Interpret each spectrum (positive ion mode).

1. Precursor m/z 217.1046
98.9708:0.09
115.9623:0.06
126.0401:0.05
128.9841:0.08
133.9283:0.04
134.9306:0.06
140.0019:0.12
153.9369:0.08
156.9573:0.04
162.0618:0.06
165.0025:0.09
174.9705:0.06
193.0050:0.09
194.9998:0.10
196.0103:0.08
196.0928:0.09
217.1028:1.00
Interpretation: No confident match or formula. Retention 6.6 min.

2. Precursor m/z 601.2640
211.1225:0.03
212.1319:0.04
243.1090:0.03
257.1242:0.04
271.1419:0.10 "C16H19N2O2+"
272.1472:0.02
284.1114:0.02
285.1238:0.13
299.1369:1.00 "C17H19N2O3+"
300.1418:0.26
301.1165:0.04 "C16H17N2O4+"
301.1488:0.05 "C12H21N4O5+"
303.1305:0.15 "C16H19N2O4+"
304.1348:0.03
601.2648:0.15 "C33H37N4O7+ precursor"
Interpretation: Ion formula C33H37N4O7+; adduct and structure open. Class: Tetrapyrroles and derivatives. Confidence 0.95. Retention 6.7 min.

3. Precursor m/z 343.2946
183.1727:0.02
240.2303:1.00 "C15H30NO+ (C4H9NO2 lost)"
241.2324:0.15
343.2929:0.26 "C19H39N2O3+ precursor"
Interpretation: Ion formula C19H39N2O3+; adduct and structure open. Confidence 1.00. Retention 6.8 min.

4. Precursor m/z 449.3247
109.0995:0.12 "C8H13+"
133.0613:0.11
133.0997:0.08 "C10H13+"
145.0997:0.13 "C11H13+"
147.1154:0.08 "C11H15+"
161.1303:0.07 "C12H17+"
176.0609:0.08
185.1319:0.09 "C14H17+"
213.1628:0.12 "C16H21+"
231.1105:0.07
242.9396:0.07
255.2124:0.09
311.0540:0.07
321.0506:0.07
389.2159:0.08
396.2984:0.09
396.6764:0.07
399.1375:0.07
413.3026:1.00 "C27H41O3+ (2 H2O lost)"
414.3009:0.19
431.3139:0.89 "C27H43O4+ (H2O lost)"
432.3175:0.23
Interpretation: Ion formula C27H45O5+; adduct and structure open. Confidence 1.00. Retention 6.9 min.

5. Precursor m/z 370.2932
85.0273:0.22 "C4H5O2+"
135.1123:0.03
144.1012:0.04 "C7H14NO2+"
161.1320:0.02 "C12H17+"
169.1020:0.04
176.1073:0.03
222.0045:0.03
238.1386:0.03
238.9723:0.03
260.1442:0.12
264.1308:0.03
265.0119:0.02
273.1299:0.04
311.2203:0.10 "C18H31O4+ (C3H9N lost)"
325.0500:0.03
347.1517:0.02
348.1607:0.07
348.6561:0.03
355.2656:0.03
357.1665:0.09
368.2848:0.07
370.2939:1.00 "C21H40NO4+ precursor"
Interpretation: Fragments are those of a acylcarnitine. Mass fits CAR 14:1, C21H39NO4, as [M+H]+. Retention 7.5 min.

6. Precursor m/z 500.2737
81.0705:0.08 "C6H9+"
88.0367:0.07
91.0523:0.05 "C7H7+"
95.0096:0.05
121.1034:0.06
126.0284:0.06
131.0844:0.08 "C10H11+"
135.1163:0.06 "C10H15+"
145.0994:0.11 "C11H13+"
171.1123:0.05
212.1531:0.05
252.0342:0.05
294.0391:0.05
304.8711:0.05
357.8924:0.06
359.2552:1.00 "C23H35O3+ (C2H8NO4P lost)"
360.2636:0.19 "C19H39NO3P+ (C6H4O4 lost)"
361.2558:0.08
458.9512:0.06
489.0645:0.06
498.2838:0.06
500.2675:0.32 "C25H43NO7P+ precursor"
Interpretation: LPE 20:5, C25H42NO7P, [M+H]+; lysophosphatidylethanolamine by its class-specific fragments. The chain is known only by its carbons and double bonds. Retention 7.7 min.

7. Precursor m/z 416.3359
85.0273:0.23 "C4H5O2+"
95.0851:0.01
103.0363:0.03
105.0479:0.01
107.0868:0.02
111.0438:0.02 "C6H7O2+"
119.0837:0.42 "C9H11+"
120.0875:0.03
135.0780:0.10
144.0997:0.05 "C7H14NO2+"
145.0480:0.03 "C6H9O4+"
147.0672:0.01
198.0135:0.01
225.1637:0.02 "C17H21+ (C6H25NO5 lost)"
245.9658:0.01
339.2522:0.03 "C20H35O4+ (C3H11NO lost)"
359.1568:0.01
393.7836:0.01
409.0543:0.01
414.3233:0.01
414.6764:0.01
416.3361:1.00 "C23H46NO5+ precursor"
Interpretation: CAR 16:0;O, C23H45NO5, [M+H]+; acylcarnitine by its class-specific fragments. Only the carbons, unsaturation and extra oxygens of the chain are known. Retention 7.9 min.

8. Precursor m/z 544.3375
124.9987:0.03
184.0722:1.00 "C5H15NO4P+"
185.0769:0.05
361.2768:0.03
498.4944:0.03
544.3377:0.43 "C28H51NO7P+ precursor"
Interpretation: Ion C28H51NO7P+, likely [M+H]+ of C28H50NO7P; structure open. Confidence 0.97. Retention 8.1 min.

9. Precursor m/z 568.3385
86.0929:0.05
124.9991:0.07 "C2H6O4P+"
184.0725:1.00 "C5H15NO4P+"
185.0771:0.05
385.2739:0.04
507.2399:0.03
566.3223:0.07
568.3370:0.45 "C30H51NO7P+ precursor"
Interpretation: Ion formula C30H51NO7P+; adduct and structure open. Class: Glycerophospholipids. Confidence 0.99. Retention 8.1 min.

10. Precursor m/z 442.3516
83.0812:0.01
85.0276:0.12 "C4H5O2+"
86.0302:0.01
95.0828:0.01
145.0492:0.06 "C6H9O4+"
163.0103:0.01
175.1506:0.01
218.9361:0.01
219.2098:0.01 "C16H27+"
221.2277:0.01
224.9820:0.01
229.8280:0.01
239.2444:0.01
246.9847:0.01
269.1668:0.01
272.2034:0.01
281.1682:0.01
341.1055:0.01
403.1922:0.01
409.7691:0.01
411.2142:0.01
442.3526:1.00 "C25H48NO5+ precursor"
Interpretation: Lipid: CAR 18:1;O (C25H47NO5, [M+H]+). Retention 8.2 min.

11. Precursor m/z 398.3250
85.0271:0.23 "C4H5O2+"
86.0310:0.02
95.0832:0.01
97.0980:0.01
122.1031:0.01
125.0927:0.01
135.1127:0.01
139.1114:0.01
144.1013:0.03 "C7H14NO2+"
237.2196:0.01 "C16H29O+ (C7H15NO3 lost)"
241.1400:0.01
269.1821:0.01
339.2513:0.03 "C20H35O4+ (C3H9N lost)"
379.3130:0.02
398.3254:1.00 "C23H44NO4+ precursor"
Interpretation: [M+H]+ of CAR 16:1, C23H43NO4 (rule-based lipid annotation). Retention 8.3 min.

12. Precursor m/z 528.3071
210.9679:0.28
364.1142:0.17
385.2608:0.34
387.2840:0.60 "C25H39O3+ (C2H8NO4P lost)"
389.2603:0.46
389.3027:0.20 "C25H41O3+ (C2H6NO4P lost)"
410.0245:0.18
411.0179:0.33
428.0198:0.24
431.1852:0.30
449.1955:0.36
449.2382:0.17
467.2034:0.20
467.2310:0.19
492.2392:0.86
492.7369:0.19
493.2359:0.33
510.1998:0.21
510.2483:0.24
510.2956:0.53 "C27H45NO6P+ (H2O lost)"
526.3063:0.23
528.3051:1.00 "C27H47NO7P+ precursor"
Interpretation: lysophosphatidylethanolamine; LPE 22:5; C27H46NO7P; [M+H]+. The chain is known only by its carbons and double bonds. Retention 8.4 min.

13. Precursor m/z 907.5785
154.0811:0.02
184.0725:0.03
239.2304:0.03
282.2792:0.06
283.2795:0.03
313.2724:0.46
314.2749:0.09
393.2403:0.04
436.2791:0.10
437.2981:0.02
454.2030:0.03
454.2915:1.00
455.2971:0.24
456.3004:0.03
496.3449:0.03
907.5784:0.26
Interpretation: Ion formula C42H89N2O14P2+; adduct and structure open. Class: Glycerophospholipids. Confidence 1.00. Retention 8.4 min.

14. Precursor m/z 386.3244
85.0268:0.39 "C4H5O2+"
85.1017:0.02 "C6H13+"
124.9985:0.03
136.9312:0.04
144.1048:0.04
184.0717:0.05
185.9620:0.03
208.0831:0.03
214.1123:0.02
254.8151:0.02
277.1523:0.02
291.8622:0.02
324.1893:0.03
325.1066:0.02
327.2558:0.11
342.0886:0.03
360.1882:0.03
363.7048:0.03
365.1274:0.03
374.1810:0.03
384.3940:0.03
386.3260:1.00 "C22H44NO4+ precursor"
Interpretation: Ion formula C22H44NO4+; adduct and structure open. Class: Fatty Acyls. Confidence 0.97. Retention 8.4 min.

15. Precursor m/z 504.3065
99.0817:0.03
121.0992:0.05 "C9H13+"
164.0092:0.06 "C4H7NO4P+"
184.0710:0.03
205.1967:0.08
241.0247:0.05
271.2424:0.04
278.1429:0.04
324.7113:0.03
331.0744:0.04
332.2940:0.07 "C22H38NO+ (C3H9O6P lost)"
339.2855:0.07 "C21H39O3+ (C4H8NO4P lost)"
361.2707:0.05 "C23H37O3+ (C2H10NO4P lost)"
363.2222:0.04
363.2891:1.00 "C23H39O3+ (C2H8NO4P lost)"
364.2854:0.11
365.2953:0.03
458.1571:0.04
459.2440:0.05 "C23H40O7P+ (C2H7N lost)"
486.2906:0.06 "C25H45NO6P+ (H2O lost)"
502.2888:0.46
504.3076:0.44 "C25H47NO7P+ precursor"
Interpretation: Fragments are those of a lysophosphatidylethanolamine. Mass fits LPE 20:3, C25H46NO7P, as [M+H]+. Retention 8.5 min.

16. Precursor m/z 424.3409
83.0820:0.01
85.0269:0.19 "C4H5O2+"
86.0286:0.02
107.0815:0.01
109.1028:0.01
111.0822:0.01
121.1004:0.02 "C9H13+"
135.1146:0.01 "C10H15+"
144.1013:0.03 "C7H14NO2+"
147.1083:0.01
149.1326:0.01
176.9842:0.01
213.0929:0.01
237.2260:0.01
255.9676:0.01
295.1974:0.01
313.8726:0.01
335.8227:0.01
365.2684:0.01 "C22H37O4+ (C3H9N lost)"
378.8417:0.01
422.4227:0.01
424.3416:1.00 "C25H46NO4+ precursor"
Interpretation: [M+H]+ of CAR 18:2, C25H45NO4 (rule-based lipid annotation). The chain is known only by its carbons and double bonds. Retention 8.5 min.

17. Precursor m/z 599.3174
104.1047:0.05
155.0091:0.13 "C3H8O5P+"
173.0177:0.04
184.0746:0.09
247.2386:0.02
317.0659:0.02
335.0738:0.05
339.2241:0.02
339.2881:1.00 "C21H39O3+"
340.2933:0.30
419.2853:0.03
563.2901:0.05 "C27H48O10P+ (2 H2O lost)"
569.1491:0.02
581.3088:0.29
582.3103:0.09
596.3731:0.22
597.3765:0.10
Interpretation: Ion C27H52O12P+, likely [M+H]+ of C27H51O12P; structure open. Confidence 0.95. Retention 8.7 min.

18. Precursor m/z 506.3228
86.0955:0.07 "C5H12N+"
104.1055:0.69 "C5H14NO+"
124.9985:0.04 "C2H6O4P+"
166.0645:0.03
184.0717:1.00 "C5H15NO4P+"
185.0752:0.02
327.2869:0.06 "C20H39O3+ (C5H10NO4P lost)"
365.3019:0.10 "C23H41O3+ (C2H8NO4P lost)"
367.2858:0.03
488.3152:0.04
492.3405:0.04
506.3186:0.14 "C25H49NO7P+ precursor"
Interpretation: Ion formula C25H49NO7P+; adduct and structure open. Confidence 1.00. Retention 8.8 min.

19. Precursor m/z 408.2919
76.0209:0.05 "C2H6NS+"
81.0684:0.41 "C6H9+"
93.0682:0.05 "C7H9+"
95.0840:0.23 "C7H11+"
109.0987:0.23
121.1003:0.27 "C9H13+"
123.1153:0.16 "C9H15+"
133.0988:0.05
135.1142:0.18
136.0413:1.00 "C4H10NO2S+"
137.0435:0.07
137.1315:0.18 "C10H17+"
147.1133:0.07
149.1300:0.33 "C11H17+"
163.1464:0.10 "C12H19+"
177.1598:0.09
191.1755:0.11
203.1784:0.05 "C15H23+"
205.1913:0.09
217.1942:0.06 "C16H25+ (C8H17NO2S lost)"
273.2533:0.12 "C20H33+ (C4H9NO2S lost)"
408.2908:0.77 "C24H42NO2S+ precursor"
Interpretation: Ion C24H42NO2S+, likely [M+H]+ of C24H41NO2S; structure open. Confidence 0.96. Retention 8.9 min.
Candidates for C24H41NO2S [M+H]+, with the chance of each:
COC(=O)C(N)CSCC=C(C)CCC=C(C)CCC=C(C)CCC=C(C)C (0.33)
COC(=O)C(CS)NCC=C(C)CCC=C(C)CCC=C(C)CCC=C(C)C (0.05)
COC(=O)C(N)CSC(C=C(C)CCC=C(C)C)CC=C(C)CCC=C(C)C (0.03)
none of these (0.59)

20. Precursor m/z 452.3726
81.0679:0.01
83.0811:0.02
85.0272:0.16 "C4H5O2+"
111.1117:0.02
119.0847:0.02 "C9H11+"
123.0795:0.03 "C8H11O+"
129.0747:0.02
135.1192:0.02
136.8618:0.02
149.1079:0.02
153.1616:0.02 "C11H21+"
184.0726:0.03 "C9H12O4+•"
281.2174:0.02
291.2648:0.02 "C20H35O+ (C7H15NO3 lost)"
339.2263:0.01
349.1202:0.02
357.1678:0.02
357.2431:0.01
428.9378:0.01
432.2883:0.02
450.2700:0.01
452.3720:1.00 "C27H50NO4+ precursor"
Interpretation: Ion formula C27H50NO4+; adduct and structure open. Confidence 0.92. Retention 9.2 min.

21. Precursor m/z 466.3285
142.0250:0.02 "C2H9NO4P+"
155.0084:0.03 "C3H8O5P+"
198.0515:0.01 "C5H13NO5P+"
283.1724:0.01
290.6877:0.01
294.3141:0.28 "C20H40N+ (C3H9O6P lost)"
295.3174:0.05
296.3228:0.01
312.3248:0.06 "C20H42NO+ (C3H7O5P lost)"
313.3258:0.02
327.3289:0.01
392.2911:0.03 "C20H43NO4P+ (C3H6O2 lost)"
423.2895:0.03
424.2950:0.01
425.3005:0.02 "C21H46O6P+ (C2H3N lost)"
448.2599:0.01
448.3182:0.05 "C23H47NO5P+ (H2O lost)"
449.3286:0.01
450.3264:0.02
463.2974:0.01
466.3274:1.00 "C23H49NO6P+ precursor"
Interpretation: Ion C23H49NO6P+, likely [M+H]+ of C23H48NO6P; structure open. Class: Glycerophospholipids. Confidence 0.96. Retention 9.4 min.
Candidates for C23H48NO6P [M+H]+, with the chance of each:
CCCCCCCCC=CCCCCCCCCNCCOP(=O)(O)OCC(O)CO (in silico) (0.09)
none of these (0.91)

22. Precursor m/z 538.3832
104.1060:0.08 "C5H14NO+"
136.0618:0.11
163.1146:0.04
184.0706:0.54 "C5H15NO4P+"
205.0493:0.04
271.1404:0.04
288.9021:0.04
291.0325:0.05
348.7373:0.06
352.2527:0.04
359.0363:0.04
364.9164:0.04
372.2467:0.04 "C16H39NO6P+ (C11H18O lost)"
373.7562:0.04
385.2075:0.05
404.3534:0.05
408.2563:0.05
412.0072:0.06
413.0219:0.06
489.2636:0.04
536.5646:0.04
538.3853:1.00 "C27H57NO7P+ precursor"
Interpretation: lysophosphatidylcholine; LPC 19:0; C27H56NO7P; [M+H]+. Retention 9.7 min.

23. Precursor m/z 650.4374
124.9982:0.03
184.0715:0.98 "C5H15NO4P+"
185.0746:0.04
650.4390:1.00 "C33H65NO9P+ precursor"
Interpretation: Ion formula C33H65NO9P+; adduct and structure open. Confidence 1.00. Retention 9.7 min.

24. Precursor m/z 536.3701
109.0992:0.10 "C8H13+"
195.0033:0.07 "C5H8O6P+"
210.8690:0.08
230.9837:0.09
251.2353:0.07 "C17H31O+"
281.1373:0.07
330.0490:0.08
331.2278:0.08
343.2172:0.08
375.7471:0.12
395.3516:0.86 "C25H47O3+ (C2H8NO4P lost)"
396.3503:0.16
445.1636:0.07
462.8104:0.08
484.1789:0.09
501.8015:0.07
505.9482:0.09
517.1745:0.09
518.3494:0.17
519.3601:0.08
522.5738:0.07
536.3725:1.00 "C27H55NO7P+ precursor"
Interpretation: LPE 22:1, C27H54NO7P, [M+H]+; lysophosphatidylethanolamine by its class-specific fragments. Retention 10.1 min.

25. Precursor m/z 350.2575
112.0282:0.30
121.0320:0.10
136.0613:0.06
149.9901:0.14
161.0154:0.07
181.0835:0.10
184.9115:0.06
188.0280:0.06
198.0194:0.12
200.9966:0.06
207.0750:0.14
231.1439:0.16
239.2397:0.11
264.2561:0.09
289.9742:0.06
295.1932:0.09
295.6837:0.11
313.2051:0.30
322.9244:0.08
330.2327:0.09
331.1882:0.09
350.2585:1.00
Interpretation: Unassigned. Retention 10.1 min.

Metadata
Species: Mus musculus
Acquired on: Bruker impact HD (Q-TOF)
Study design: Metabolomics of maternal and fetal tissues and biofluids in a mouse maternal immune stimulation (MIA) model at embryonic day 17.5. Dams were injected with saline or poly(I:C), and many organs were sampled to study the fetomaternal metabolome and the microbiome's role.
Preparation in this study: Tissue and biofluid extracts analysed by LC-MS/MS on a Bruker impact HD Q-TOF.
Time: embryonic day 17.5
Study: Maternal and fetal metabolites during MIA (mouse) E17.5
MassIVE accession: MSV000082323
